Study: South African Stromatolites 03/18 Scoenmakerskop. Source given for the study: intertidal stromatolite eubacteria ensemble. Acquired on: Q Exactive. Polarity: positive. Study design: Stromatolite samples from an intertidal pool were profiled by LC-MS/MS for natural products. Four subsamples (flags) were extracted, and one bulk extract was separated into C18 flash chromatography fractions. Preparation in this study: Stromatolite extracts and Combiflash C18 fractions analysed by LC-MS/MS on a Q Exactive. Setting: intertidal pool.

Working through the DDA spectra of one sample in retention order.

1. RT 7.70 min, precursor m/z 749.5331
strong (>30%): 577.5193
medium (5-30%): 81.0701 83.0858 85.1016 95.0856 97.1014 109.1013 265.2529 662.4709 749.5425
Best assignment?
Likely formula C40H77O10P ([M+H]+, ion C40H78O10P+). Estimated probability 0.96.
Peak formulas, by exact mass: m/z 749.5425 C40H78O10P+ (precursor); m/z 662.4709 C39H67O6P+•; m/z 577.5193 C37H69O4+; m/z 265.2529 C18H33O+; m/z 109.1013 C8H13+; m/z 97.1014 C7H13+; m/z 95.0856 C7H11+; m/z 85.1016 C6H13+; m/z 83.0858 C6H11+; m/z 81.0701 C6H9+

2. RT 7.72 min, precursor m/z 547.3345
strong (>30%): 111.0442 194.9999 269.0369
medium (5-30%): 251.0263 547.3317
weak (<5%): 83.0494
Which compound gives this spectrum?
Unknown.

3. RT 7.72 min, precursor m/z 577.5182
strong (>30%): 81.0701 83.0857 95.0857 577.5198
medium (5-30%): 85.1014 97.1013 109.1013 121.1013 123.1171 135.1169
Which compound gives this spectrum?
The ion is C37H69O4+. Estimated probability 1.00.
Peak formulas, by exact mass: m/z 577.5198 C37H69O4+ (precursor); m/z 135.1169 C10H15+; m/z 123.1171 C9H15+; m/z 121.1013 C9H13+; m/z 109.1013 C8H13+; m/z 97.1013 C7H13+; m/z 95.0857 C7H11+; m/z 85.1014 C6H13+; m/z 83.0857 C6H11+; m/z 81.0701 C6H9+

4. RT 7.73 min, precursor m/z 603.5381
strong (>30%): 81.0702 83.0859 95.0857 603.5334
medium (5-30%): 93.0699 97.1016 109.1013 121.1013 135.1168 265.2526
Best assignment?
The ion is C39H71O4+. Estimated probability 1.00.
Peak formulas, by exact mass: m/z 603.5334 C39H71O4+ (precursor); m/z 265.2526 C18H33O+; m/z 135.1168 C10H15+; m/z 121.1013 C9H13+; m/z 109.1013 C8H13+; m/z 97.1016 C7H13+; m/z 95.0857 C7H11+; m/z 93.0699 C7H9+; m/z 83.0859 C6H11+; m/z 81.0702 C6H9+

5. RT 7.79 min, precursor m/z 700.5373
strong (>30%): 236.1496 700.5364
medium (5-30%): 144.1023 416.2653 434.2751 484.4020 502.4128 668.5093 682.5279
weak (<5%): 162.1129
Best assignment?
Ion C39H74NO9+; neutral C39H73NO9, RDBE 4; structure open.
Peak formulas, by exact mass: m/z 700.5364 C39H74NO9+ (precursor); m/z 682.5279 C39H72NO8+ (loss of H2O); m/z 668.5093 C38H70NO8+ (loss of CH4O); m/z 502.4128 C28H56NO6+; m/z 484.4020 C28H54NO5+; m/z 434.2751 C21H40NO8+; m/z 416.2653 C21H38NO7+; m/z 236.1496 C10H22NO5+; m/z 162.1129 C7H16NO3+; m/z 144.1023 C7H14NO2+

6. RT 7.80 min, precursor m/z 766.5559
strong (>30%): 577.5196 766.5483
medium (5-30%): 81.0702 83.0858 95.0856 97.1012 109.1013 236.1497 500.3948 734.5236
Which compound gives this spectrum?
The ion is C40H81NO10P+. Estimated probability 0.98.
Peak formulas, by exact mass: m/z 577.5196 C37H69O4+; m/z 500.3948 C28H54NO6+; m/z 236.1497 C10H22NO5+; m/z 109.1013 C8H13+; m/z 97.1012 C7H13+; m/z 95.0856 C7H11+; m/z 83.0858 C6H11+; m/z 81.0702 C6H9+

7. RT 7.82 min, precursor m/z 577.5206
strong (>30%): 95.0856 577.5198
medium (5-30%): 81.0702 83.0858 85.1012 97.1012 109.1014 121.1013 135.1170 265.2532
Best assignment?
The ion is C37H69O4+. Estimated probability 1.00.
Peak formulas, by exact mass: m/z 577.5198 C37H69O4+ (precursor); m/z 265.2532 C18H33O+; m/z 135.1170 C10H15+; m/z 121.1013 C9H13+; m/z 109.1014 C8H13+; m/z 97.1012 C7H13+; m/z 95.0856 C7H11+; m/z 85.1012 C6H13+; m/z 83.0858 C6H11+; m/z 81.0702 C6H9+

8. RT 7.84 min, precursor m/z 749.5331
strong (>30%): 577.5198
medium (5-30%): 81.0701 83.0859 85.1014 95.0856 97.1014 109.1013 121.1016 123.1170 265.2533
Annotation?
Likely formula C40H77O10P ([M+H]+, ion C40H78O10P+). Estimated probability 0.96.
Peak formulas, by exact mass: m/z 577.5198 C37H69O4+; m/z 265.2533 C18H33O+; m/z 123.1170 C9H15+; m/z 121.1016 C9H13+; m/z 109.1013 C8H13+; m/z 97.1014 C7H13+; m/z 95.0856 C7H11+; m/z 85.1014 C6H13+; m/z 83.0859 C6H11+; m/z 81.0701 C6H9+

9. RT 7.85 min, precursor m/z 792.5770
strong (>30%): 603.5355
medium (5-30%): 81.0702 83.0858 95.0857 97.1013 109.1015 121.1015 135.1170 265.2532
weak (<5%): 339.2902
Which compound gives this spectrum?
Fragments are those of a phosphatidylglycerol (or its isomer BMP). Mass fits PG 36:2, C42H79O10P, as [M+NH4]+. Sum composition; the individual chains are not resolved.
Peak formulas, by exact mass: m/z 603.5355 C39H71O4+; m/z 339.2902 C21H39O3+; m/z 265.2532 C18H33O+; m/z 135.1170 C10H15+; m/z 121.1015 C9H13+; m/z 109.1015 C8H13+; m/z 97.1013 C7H13+; m/z 95.0857 C7H11+; m/z 83.0858 C6H11+; m/z 81.0702 C6H9+

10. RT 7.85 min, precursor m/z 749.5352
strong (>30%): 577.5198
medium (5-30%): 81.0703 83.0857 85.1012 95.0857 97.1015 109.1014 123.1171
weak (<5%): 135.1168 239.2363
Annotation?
Likely formula C40H77O10P ([M+H]+, ion C40H78O10P+). Estimated probability 0.96.
Peak formulas, by exact mass: m/z 577.5198 C37H69O4+; m/z 239.2363 C16H31O+; m/z 135.1168 C10H15+; m/z 123.1171 C9H15+; m/z 109.1014 C8H13+; m/z 97.1015 C7H13+; m/z 95.0857 C7H11+; m/z 85.1012 C6H13+; m/z 83.0857 C6H11+; m/z 81.0703 C6H9+

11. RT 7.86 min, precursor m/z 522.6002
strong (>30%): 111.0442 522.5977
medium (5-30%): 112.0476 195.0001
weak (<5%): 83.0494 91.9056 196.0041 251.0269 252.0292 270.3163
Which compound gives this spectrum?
No confident match or formula.

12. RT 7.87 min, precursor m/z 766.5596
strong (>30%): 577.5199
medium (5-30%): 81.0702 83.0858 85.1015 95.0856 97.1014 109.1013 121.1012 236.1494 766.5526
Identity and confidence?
Likely formula C40H77O10P ([M+NH4]+, ion C40H81NO10P+). Estimated probability 0.97.
Peak formulas, by exact mass: m/z 766.5526 C40H81NO10P+ (precursor); m/z 577.5199 C37H69O4+; m/z 236.1494 C10H22NO5+; m/z 121.1012 C9H13+; m/z 109.1013 C8H13+; m/z 97.1014 C7H13+; m/z 95.0856 C7H11+; m/z 85.1015 C6H13+; m/z 83.0858 C6H11+; m/z 81.0702 C6H9+

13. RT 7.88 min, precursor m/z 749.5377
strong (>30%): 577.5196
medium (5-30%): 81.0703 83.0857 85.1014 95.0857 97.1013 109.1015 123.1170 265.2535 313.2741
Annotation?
Likely formula C40H77O10P ([M+H]+, ion C40H78O10P+). Estimated probability 0.96.
Peak formulas, by exact mass: m/z 577.5196 C37H69O4+; m/z 313.2741 C19H37O3+; m/z 265.2535 C18H33O+; m/z 123.1170 C9H15+; m/z 109.1015 C8H13+; m/z 97.1013 C7H13+; m/z 95.0857 C7H11+; m/z 85.1014 C6H13+; m/z 83.0857 C6H11+; m/z 81.0703 C6H9+

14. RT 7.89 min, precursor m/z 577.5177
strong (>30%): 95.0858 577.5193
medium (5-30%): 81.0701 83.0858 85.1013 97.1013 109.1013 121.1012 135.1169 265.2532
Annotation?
The ion is C37H69O4+. Estimated probability 1.00.
Peak formulas, by exact mass: m/z 577.5193 C37H69O4+ (precursor); m/z 265.2532 C18H33O+; m/z 135.1169 C10H15+; m/z 121.1012 C9H13+; m/z 109.1013 C8H13+; m/z 97.1013 C7H13+; m/z 95.0858 C7H11+; m/z 85.1013 C6H13+; m/z 83.0858 C6H11+; m/z 81.0701 C6H9+

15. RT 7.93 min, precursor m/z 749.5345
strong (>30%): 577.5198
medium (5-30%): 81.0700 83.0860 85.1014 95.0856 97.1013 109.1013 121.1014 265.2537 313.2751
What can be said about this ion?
Likely formula C40H77O10P ([M+H]+, ion C40H78O10P+). Class: Glycerophospholipids. Estimated probability 0.95.
Peak formulas, by exact mass: m/z 577.5198 C37H69O4+; m/z 313.2751 C19H37O3+; m/z 265.2537 C18H33O+; m/z 121.1014 C9H13+; m/z 109.1013 C8H13+; m/z 97.1013 C7H13+; m/z 95.0856 C7H11+; m/z 85.1014 C6H13+; m/z 83.0860 C6H11+; m/z 81.0700 C6H9+

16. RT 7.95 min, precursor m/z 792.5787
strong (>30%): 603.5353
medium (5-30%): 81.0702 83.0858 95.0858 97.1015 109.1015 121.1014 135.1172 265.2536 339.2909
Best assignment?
PG 36:2, C42H79O10P, [M+NH4]+; phosphatidylglycerol (or its isomer BMP) by its class-specific fragments. Only the total of carbons and double bonds is known.
Peak formulas, by exact mass: m/z 603.5353 C39H71O4+; m/z 339.2909 C21H39O3+; m/z 265.2536 C18H33O+; m/z 135.1172 C10H15+; m/z 121.1014 C9H13+; m/z 109.1015 C8H13+; m/z 97.1015 C7H13+; m/z 95.0858 C7H11+; m/z 83.0858 C6H11+; m/z 81.0702 C6H9+

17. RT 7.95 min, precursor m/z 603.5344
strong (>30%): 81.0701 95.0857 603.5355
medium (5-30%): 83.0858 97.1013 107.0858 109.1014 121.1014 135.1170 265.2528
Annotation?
The ion is C39H71O4+. Class: Glycerolipids. Estimated probability 1.00.
Peak formulas, by exact mass: m/z 603.5355 C39H71O4+ (precursor); m/z 265.2528 C18H33O+; m/z 135.1170 C10H15+; m/z 121.1014 C9H13+; m/z 109.1014 C8H13+; m/z 107.0858 C8H11+; m/z 97.1013 C7H13+; m/z 95.0857 C7H11+; m/z 83.0858 C6H11+; m/z 81.0701 C6H9+

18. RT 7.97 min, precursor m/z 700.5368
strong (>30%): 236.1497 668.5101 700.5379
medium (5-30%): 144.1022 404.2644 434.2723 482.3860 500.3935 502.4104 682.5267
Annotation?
Best formula C39H73NO9 as [M+H]+; not identified further.
Peak formulas, by exact mass: m/z 700.5379 C39H74NO9+ (precursor); m/z 682.5267 C39H72NO8+ (loss of H2O); m/z 668.5101 C38H70NO8+ (loss of CH4O); m/z 502.4104 C28H56NO6+; m/z 500.3935 C28H54NO6+; m/z 482.3860 C28H52NO5+; m/z 404.2644 C20H38NO7+; m/z 236.1497 C10H22NO5+; m/z 144.1022 C7H14NO2+

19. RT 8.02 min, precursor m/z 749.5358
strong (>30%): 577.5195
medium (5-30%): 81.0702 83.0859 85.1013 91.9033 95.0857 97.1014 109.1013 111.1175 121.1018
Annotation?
Likely formula C40H77O10P ([M+H]+, ion C40H78O10P+). Estimated probability 0.96.
Peak formulas, by exact mass: m/z 577.5195 C37H69O4+; m/z 121.1018 C9H13+; m/z 111.1175 C8H15+; m/z 109.1013 C8H13+; m/z 97.1014 C7H13+; m/z 95.0857 C7H11+; m/z 85.1013 C6H13+; m/z 83.0859 C6H11+; m/z 81.0702 C6H9+

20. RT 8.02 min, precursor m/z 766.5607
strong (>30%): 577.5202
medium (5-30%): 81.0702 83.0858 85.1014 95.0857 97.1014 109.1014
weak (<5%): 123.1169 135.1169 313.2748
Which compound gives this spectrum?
phosphatidylglycerol (or its isomer BMP); PG 34:1; C40H77O10P; [M+NH4]+.
Peak formulas, by exact mass: m/z 577.5202 C37H69O4+; m/z 135.1169 C10H15+; m/z 109.1014 C8H13+; m/z 97.1014 C7H13+; m/z 95.0857 C7H11+; m/z 85.1014 C6H13+; m/z 83.0858 C6H11+; m/z 81.0702 C6H9+

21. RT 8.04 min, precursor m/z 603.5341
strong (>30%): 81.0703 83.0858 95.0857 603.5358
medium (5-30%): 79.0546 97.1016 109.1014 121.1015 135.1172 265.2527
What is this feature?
The ion is C39H71O4+. Estimated probability 0.96.
Peak formulas, by exact mass: m/z 603.5358 C39H71O4+ (precursor); m/z 265.2527 C18H33O+; m/z 135.1172 C10H15+; m/z 121.1015 C9H13+; m/z 109.1014 C8H13+; m/z 97.1016 C7H13+; m/z 95.0857 C7H11+; m/z 83.0858 C6H11+; m/z 81.0703 C6H9+; m/z 79.0546 C6H7+

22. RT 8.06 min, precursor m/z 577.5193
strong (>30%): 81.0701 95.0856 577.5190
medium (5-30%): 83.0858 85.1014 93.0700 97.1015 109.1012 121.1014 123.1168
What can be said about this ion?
The ion is C37H69O4+. Estimated probability 1.00.
Peak formulas, by exact mass: m/z 577.5190 C37H69O4+ (precursor); m/z 123.1168 C9H15+; m/z 121.1014 C9H13+; m/z 109.1012 C8H13+; m/z 97.1015 C7H13+; m/z 95.0856 C7H11+; m/z 93.0700 C7H9+; m/z 85.1014 C6H13+; m/z 83.0858 C6H11+; m/z 81.0701 C6H9+

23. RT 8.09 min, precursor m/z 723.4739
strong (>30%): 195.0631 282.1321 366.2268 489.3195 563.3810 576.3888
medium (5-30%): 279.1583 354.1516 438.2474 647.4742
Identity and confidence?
No annotation.

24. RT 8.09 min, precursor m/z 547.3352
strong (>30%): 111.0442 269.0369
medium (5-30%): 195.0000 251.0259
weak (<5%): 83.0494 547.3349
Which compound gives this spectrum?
No annotation.

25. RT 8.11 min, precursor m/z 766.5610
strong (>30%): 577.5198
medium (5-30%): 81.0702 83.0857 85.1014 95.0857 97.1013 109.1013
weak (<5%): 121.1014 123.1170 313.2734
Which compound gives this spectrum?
phosphatidylglycerol (or its isomer BMP); PG 34:1; C40H77O10P; [M+NH4]+. Only the total of carbons and double bonds is known.
Peak formulas, by exact mass: m/z 577.5198 C37H69O4+; m/z 313.2734 C19H37O3+; m/z 123.1170 C9H15+; m/z 121.1014 C9H13+; m/z 109.1013 C8H13+; m/z 97.1013 C7H13+; m/z 95.0857 C7H11+; m/z 85.1014 C6H13+; m/z 83.0857 C6H11+; m/z 81.0702 C6H9+

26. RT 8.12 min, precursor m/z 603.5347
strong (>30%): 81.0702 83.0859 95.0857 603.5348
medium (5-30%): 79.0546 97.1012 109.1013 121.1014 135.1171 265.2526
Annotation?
The ion is C39H71O4+. Estimated probability 1.00.
Peak formulas, by exact mass: m/z 603.5348 C39H71O4+ (precursor); m/z 265.2526 C18H33O+; m/z 135.1171 C10H15+; m/z 121.1014 C9H13+; m/z 109.1013 C8H13+; m/z 97.1012 C7H13+; m/z 95.0857 C7H11+; m/z 83.0859 C6H11+; m/z 81.0702 C6H9+; m/z 79.0546 C6H7+

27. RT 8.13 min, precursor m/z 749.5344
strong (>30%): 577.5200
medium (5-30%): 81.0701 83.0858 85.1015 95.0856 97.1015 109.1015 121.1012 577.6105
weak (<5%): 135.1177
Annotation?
Likely formula C40H77O10P ([M+H]+, ion C40H78O10P+). Estimated probability 0.96.
Peak formulas, by exact mass: m/z 577.5200 C37H69O4+; m/z 135.1177 C10H15+; m/z 121.1012 C9H13+; m/z 109.1015 C8H13+; m/z 97.1015 C7H13+; m/z 95.0856 C7H11+; m/z 85.1015 C6H13+; m/z 83.0858 C6H11+; m/z 81.0701 C6H9+

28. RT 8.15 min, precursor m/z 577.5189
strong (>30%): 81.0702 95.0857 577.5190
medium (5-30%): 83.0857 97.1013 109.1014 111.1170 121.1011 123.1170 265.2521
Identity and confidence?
The ion is C37H69O4+. Estimated probability 1.00.
Peak formulas, by exact mass: m/z 577.5190 C37H69O4+ (precursor); m/z 265.2521 C18H33O+; m/z 123.1170 C9H15+; m/z 121.1011 C9H13+; m/z 111.1170 C8H15+; m/z 109.1014 C8H13+; m/z 97.1013 C7H13+; m/z 95.0857 C7H11+; m/z 83.0857 C6H11+; m/z 81.0702 C6H9+

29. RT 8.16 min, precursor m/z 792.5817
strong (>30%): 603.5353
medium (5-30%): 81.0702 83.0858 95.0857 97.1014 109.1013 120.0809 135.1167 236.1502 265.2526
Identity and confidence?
Level 3: DGTS 39:9 | C49H77NO7 | [M+H]+.
Peak formulas, by exact mass: m/z 603.5353 C39H71O4+; m/z 265.2526 C18H33O+; m/z 236.1502 C10H22NO5+; m/z 135.1167 C10H15+; m/z 120.0809 C8H10N+; m/z 109.1013 C8H13+; m/z 97.1014 C7H13+; m/z 95.0857 C7H11+; m/z 83.0858 C6H11+; m/z 81.0702 C6H9+

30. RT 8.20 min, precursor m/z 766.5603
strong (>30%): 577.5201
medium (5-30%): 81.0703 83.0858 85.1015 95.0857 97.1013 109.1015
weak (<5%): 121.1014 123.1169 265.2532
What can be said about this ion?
PG 34:1, C40H77O10P, [M+NH4]+; phosphatidylglycerol (or its isomer BMP) by its class-specific fragments.
Peak formulas, by exact mass: m/z 577.5201 C37H69O4+; m/z 265.2532 C18H33O+; m/z 123.1169 C9H15+; m/z 121.1014 C9H13+; m/z 109.1015 C8H13+; m/z 97.1013 C7H13+; m/z 95.0857 C7H11+; m/z 85.1015 C6H13+; m/z 83.0858 C6H11+; m/z 81.0703 C6H9+
